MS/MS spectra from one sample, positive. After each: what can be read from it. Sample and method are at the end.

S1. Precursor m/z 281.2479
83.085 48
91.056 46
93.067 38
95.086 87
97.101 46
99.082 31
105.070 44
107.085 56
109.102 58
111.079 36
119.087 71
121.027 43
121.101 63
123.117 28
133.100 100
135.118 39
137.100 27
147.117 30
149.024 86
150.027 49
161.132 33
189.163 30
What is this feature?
The ion is C18H33O2+. RT = 496 s.
Peaks: 83.085 = C6H11+ loss of C12H22O2 | 91.056 = C7H7+ loss of C11H26O2 | 95.086 = C7H11+ loss of C11H22O2 | 97.101 = C7H13+ loss of C11H20O2 | 99.082 = C6H11O+ loss of C12H22O | 105.070 = C8H9+ loss of C10H24O2 | 107.085 = C8H11+ loss of C10H22O2 | 109.102 = C8H13+ loss of C10H20O2 | 119.087 = C9H11+ loss of C9H22O2 | 121.101 = C9H13+ loss of C9H20O2 | 123.117 = C9H15+ loss of C9H18O2 | 133.100 = C10H13+ loss of C8H20O2 | 135.118 = C10H15+ loss of C8H18O2 | 147.117 = C11H15+ loss of C7H18O2

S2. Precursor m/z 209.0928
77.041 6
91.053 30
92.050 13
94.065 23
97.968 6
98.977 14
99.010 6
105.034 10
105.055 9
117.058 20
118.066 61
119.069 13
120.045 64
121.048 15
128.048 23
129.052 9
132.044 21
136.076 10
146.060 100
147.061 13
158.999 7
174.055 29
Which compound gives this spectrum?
[M+H]+ of C10H12N2O3. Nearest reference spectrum Kynurenine, OC(=O)C(N)CC(=O)c1ccccc1N; the fit is partial, so an isomer is as likely. RT = 37 s.
Peaks: 92.050 = C6H6N+ loss of C4H7NO3 | 94.065 = C6H8N+ loss of C4H5NO3 | 99.010 = C4H3O3+ loss of C6H10N2 | 118.066 = C8H8N+ loss of C2H5NO3 | 120.045 = C7H6NO+ loss of C3H7NO2 | 128.048 = C9H6N+ loss of CH7NO3 | 132.044 = C8H6NO+ loss of C2H7NO2 | 136.076 = C8H10NO+ loss of C2H3NO2 | 146.060 = C9H8NO+ loss of CH5NO2 | 174.055 = C10H8NO2+ loss of H2O + NH3

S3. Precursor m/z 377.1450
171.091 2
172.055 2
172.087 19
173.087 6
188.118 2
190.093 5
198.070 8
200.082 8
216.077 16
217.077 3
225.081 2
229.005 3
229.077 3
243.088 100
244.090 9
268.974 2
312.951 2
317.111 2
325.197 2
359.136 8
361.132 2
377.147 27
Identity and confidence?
C17H20N4O6, seen as [M+H]+; assigned to Riboflavin, Cc1cc2nc3c(=O)[nH]c(=O)nc-3n(CC(O)C(O)C(O)CO)c2cc1C. Class: Pteridines and derivatives. RT = 176 s.
Structure candidates for C17H20N4O6 [M+H]+, most likely first: 0.92 Riboflavin, Cc1cc2nc3c(=O)[nH]c(=O)nc-3n(CC(O)C(O)C(O)CO)c2cc1C | 0.08 not listed
Peaks: 172.087 = C10H10N3+ | 200.082 = C11H10N3O+ loss of C6H11NO5 | 216.077 = C11H10N3O2+ loss of C6H11NO4 | 359.136 = C17H19N4O5+ loss of H2O | 377.147 = C17H21N4O6+ precursor

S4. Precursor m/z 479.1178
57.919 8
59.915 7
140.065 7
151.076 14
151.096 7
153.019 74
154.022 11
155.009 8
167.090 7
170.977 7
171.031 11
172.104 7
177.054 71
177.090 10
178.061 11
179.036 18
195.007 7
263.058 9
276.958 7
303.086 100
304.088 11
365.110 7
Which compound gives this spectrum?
The ion is C22H23O12+. RT = 234 s.
Peaks: 151.076 = C9H11O2+ | 151.096 = C6H15O4+ | 153.019 = C7H5O4+ | 167.090 = C6H15O5+ | 170.977 = C2H3O9+ | 171.031 = C7H7O5+ | 177.054 = C10H9O3+ | 177.090 = C11H13O2+ | 179.036 = C9H7O4+ | 263.058 = C13H11O6+ | 303.086 = C16H15O6+ loss of C6H8O6

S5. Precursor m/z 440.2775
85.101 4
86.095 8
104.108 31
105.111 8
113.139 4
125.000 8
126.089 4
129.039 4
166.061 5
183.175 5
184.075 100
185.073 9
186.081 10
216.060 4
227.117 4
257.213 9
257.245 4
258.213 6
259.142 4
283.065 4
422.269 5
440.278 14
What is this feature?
LPC 12:0, C20H42NO7P, [M+H]+; lysophosphatidylcholine by its class-specific fragments. RT = 323 s.
Peaks: 104.108 = C5H14NO+ | 125.000 = C2H6O4P+ | 183.175 = C12H23O+ | 257.213 = C15H29O3+ loss of C5H14NO4P | 422.269 = C20H41NO6P+ loss of H2O | 440.278 = C20H43NO7P+ precursor

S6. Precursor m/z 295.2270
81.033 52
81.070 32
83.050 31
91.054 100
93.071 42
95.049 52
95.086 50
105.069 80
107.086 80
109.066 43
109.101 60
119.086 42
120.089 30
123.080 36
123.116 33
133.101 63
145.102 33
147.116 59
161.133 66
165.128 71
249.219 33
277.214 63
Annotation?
C18H31O3+; most likely C18H30O3 as [M+H]+. No structure assigned. RT = 418 s.
Peaks: 81.033 = C5H5O+ | 81.070 = C6H9+ | 83.050 = C5H7O+ | 91.054 = C7H7+ | 93.071 = C7H9+ | 95.049 = C6H7O+ | 95.086 = C7H11+ | 105.069 = C8H9+ loss of C10H22O3 | 107.086 = C8H11+ loss of C10H20O3 | 109.066 = C7H9O+ loss of C11H22O2 | 109.101 = C8H13+ loss of C10H18O3 | 119.086 = C9H11+ loss of C9H20O3 | 123.080 = C8H11O+ loss of C10H20O2 | 123.116 = C9H15+ loss of C9H16O3 | 133.101 = C10H13+ loss of C8H18O3 | 145.102 = C11H13+ loss of C7H18O3 | 147.116 = C11H15+ loss of C7H16O3 | 161.133 = C12H17+ loss of C6H14O3 | 165.128 = C11H17O+ loss of C7H14O2 | 277.214 = C18H29O2+ loss of H2O

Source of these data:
Organism: Homo sapiens
MS platform: maXis
Sample metadata: material: breast milk; method: RPLC positive mode, maXis impact HD
Title: human breast milk metabolomics (positive mode)
Tags: breast milk, prenatal, drugs
